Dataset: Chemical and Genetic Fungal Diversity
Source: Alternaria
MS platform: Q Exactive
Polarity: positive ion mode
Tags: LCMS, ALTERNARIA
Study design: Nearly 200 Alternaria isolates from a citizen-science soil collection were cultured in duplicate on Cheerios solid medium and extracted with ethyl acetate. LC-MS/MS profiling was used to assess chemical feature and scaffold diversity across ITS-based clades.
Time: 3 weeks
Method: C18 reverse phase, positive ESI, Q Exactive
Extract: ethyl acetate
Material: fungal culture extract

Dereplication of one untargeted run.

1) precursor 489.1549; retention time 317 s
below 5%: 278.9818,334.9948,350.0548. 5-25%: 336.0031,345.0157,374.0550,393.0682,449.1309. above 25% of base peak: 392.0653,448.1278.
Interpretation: Unknown.

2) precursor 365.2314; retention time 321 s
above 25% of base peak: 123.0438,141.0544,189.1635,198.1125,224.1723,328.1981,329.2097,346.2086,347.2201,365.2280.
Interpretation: Likely formula C21H32O5 ([M+H]+, ion C21H33O5+). Estimated probability 0.95.
Fragment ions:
m/z 365.2280 C21H33O5+ (precursor)
m/z 347.2201 C21H31O4+ loss of H2O
m/z 329.2097 C21H29O3+ loss of 2 H2O
m/z 189.1635 C14H21+
m/z 141.0544 C7H9O3+
m/z 123.0438 C7H7O2+

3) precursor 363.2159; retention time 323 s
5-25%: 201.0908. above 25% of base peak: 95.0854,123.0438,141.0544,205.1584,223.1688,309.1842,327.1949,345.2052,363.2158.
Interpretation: Ion formula C21H31O5+; adduct and structure open. Class: Prenol lipids. Estimated probability 1.00.
Fragment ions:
m/z 363.2158 C21H31O5+ (precursor)
m/z 345.2052 C21H29O4+ loss of H2O
m/z 327.1949 C21H27O3+ loss of 2 H2O
m/z 309.1842 C21H25O2+ loss of 3 H2O
m/z 223.1688 C14H23O2+
m/z 205.1584 C14H21O+
m/z 201.0908 C13H13O2+
m/z 141.0544 C7H9O3+
m/z 123.0438 C7H7O2+
m/z 95.0854 C7H11+

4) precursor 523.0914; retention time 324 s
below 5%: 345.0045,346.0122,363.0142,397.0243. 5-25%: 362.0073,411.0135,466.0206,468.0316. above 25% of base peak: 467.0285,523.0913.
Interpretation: Not annotated.

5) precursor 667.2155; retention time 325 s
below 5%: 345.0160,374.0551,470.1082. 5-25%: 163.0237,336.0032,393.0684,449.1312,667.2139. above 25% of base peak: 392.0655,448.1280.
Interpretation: Unknown.

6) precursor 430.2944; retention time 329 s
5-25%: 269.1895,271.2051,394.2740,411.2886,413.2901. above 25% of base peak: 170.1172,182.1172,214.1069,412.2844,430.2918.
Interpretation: C26H39NO4, [M+H]+: CCC(C)c1c(O)c(C(=O)C2C3C(C)CC(C)CC3C=CC2C2(C)OC2C)c(O)n1C or an isomer (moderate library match).
Fragment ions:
m/z 430.2918 C26H40NO4+ (precursor)
m/z 412.2844 C26H38NO3+ loss of H2O
m/z 394.2740 C26H36NO2+ loss of 2 H2O
m/z 214.1069 C10H16NO4+
m/z 182.1172 C10H16NO2+
m/z 170.1172 C9H16NO2+

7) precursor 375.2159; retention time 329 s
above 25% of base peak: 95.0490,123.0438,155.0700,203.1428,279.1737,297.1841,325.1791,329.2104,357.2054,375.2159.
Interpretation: Ion formula C22H31O5+; adduct and structure open. Estimated probability 1.00.
Fragment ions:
m/z 375.2159 C22H31O5+ (precursor)
m/z 357.2054 C22H29O4+ loss of H2O
m/z 329.2104 C21H29O3+ loss of CH2O2
m/z 325.1791 C21H25O3+ loss of CH6O2
m/z 297.1841 C20H25O2+ loss of C2H6O3
m/z 279.1737 C20H23O+ loss of C2H8O4
m/z 203.1428 C14H19O+
m/z 155.0700 C8H11O3+
m/z 123.0438 C7H7O2+
m/z 95.0490 C6H7O+

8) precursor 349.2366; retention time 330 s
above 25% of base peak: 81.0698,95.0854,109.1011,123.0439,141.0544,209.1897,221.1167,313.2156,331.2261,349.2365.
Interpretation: Ion formula C21H33O4+; adduct and structure open. Class: Prenol lipids. Estimated probability 1.00.
Fragment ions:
m/z 349.2365 C21H33O4+ (precursor)
m/z 331.2261 C21H31O3+ loss of H2O
m/z 313.2156 C21H29O2+ loss of 2 H2O
m/z 221.1167 C13H17O3+
m/z 209.1897 C14H25O+
m/z 141.0544 C7H9O3+
m/z 123.0439 C7H7O2+
m/z 109.1011 C8H13+
m/z 95.0854 C7H11+
m/z 81.0698 C6H9+

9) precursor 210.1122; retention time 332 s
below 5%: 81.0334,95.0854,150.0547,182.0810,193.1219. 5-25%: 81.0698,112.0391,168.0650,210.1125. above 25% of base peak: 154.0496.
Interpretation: Ion formula C11H16NO3+; adduct and structure open. Possibly formed in the source. Estimated probability 1.00.
Fragment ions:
m/z 210.1125 C11H16NO3+ (precursor)
m/z 182.0810 C9H12NO3+ loss of C2H4
m/z 168.0650 C8H10NO3+ loss of C3H6
m/z 154.0496 C7H8NO3+ loss of C4H8
m/z 150.0547 C8H8NO2+ loss of C3H8O
m/z 112.0391 C5H6NO2+ loss of C6H10O
m/z 95.0854 C7H11+
m/z 81.0698 C6H9+
m/z 81.0334 C5H5O+

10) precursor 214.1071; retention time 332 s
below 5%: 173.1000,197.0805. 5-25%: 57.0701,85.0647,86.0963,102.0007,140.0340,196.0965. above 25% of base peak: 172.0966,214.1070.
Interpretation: Ion formula C10H16NO4+; adduct and structure open. Estimated probability 1.00.
Fragment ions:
m/z 214.1070 C10H16NO4+ (precursor)
m/z 196.0965 C10H14NO3+ loss of H2O
m/z 172.0966 C8H14NO3+ loss of C2H2O
m/z 140.0340 C6H6NO3+ loss of C4H10O
m/z 86.0963 C5H12N+
m/z 85.0647 C5H9O+
m/z 57.0701 C4H9+

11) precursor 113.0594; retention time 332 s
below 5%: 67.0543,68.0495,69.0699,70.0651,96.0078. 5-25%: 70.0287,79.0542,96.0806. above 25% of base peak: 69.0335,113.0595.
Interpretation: Ion formula C6H9O2+; adduct and structure open. Possibly formed in the source. Estimated probability 1.00.
Fragment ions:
m/z 113.0595 C6H9O2+ (precursor)
m/z 69.0699 C5H9+ loss of CO2
m/z 69.0335 C4H5O+ loss of C2H4O
m/z 67.0543 C5H7+ loss of CH2O2

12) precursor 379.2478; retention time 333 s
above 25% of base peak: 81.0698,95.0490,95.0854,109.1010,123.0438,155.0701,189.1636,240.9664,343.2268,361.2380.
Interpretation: Likely formula C22H34O5 ([M+H]+, ion C22H35O5+). Estimated probability 0.97.
Fragment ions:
m/z 361.2380 C22H33O4+ loss of H2O
m/z 343.2268 C22H31O3+ loss of 2 H2O
m/z 189.1636 C14H21+
m/z 155.0701 C8H11O3+
m/z 123.0438 C7H7O2+
m/z 109.1010 C8H13+
m/z 95.0854 C7H11+
m/z 95.0490 C6H7O+
m/z 81.0698 C6H9+
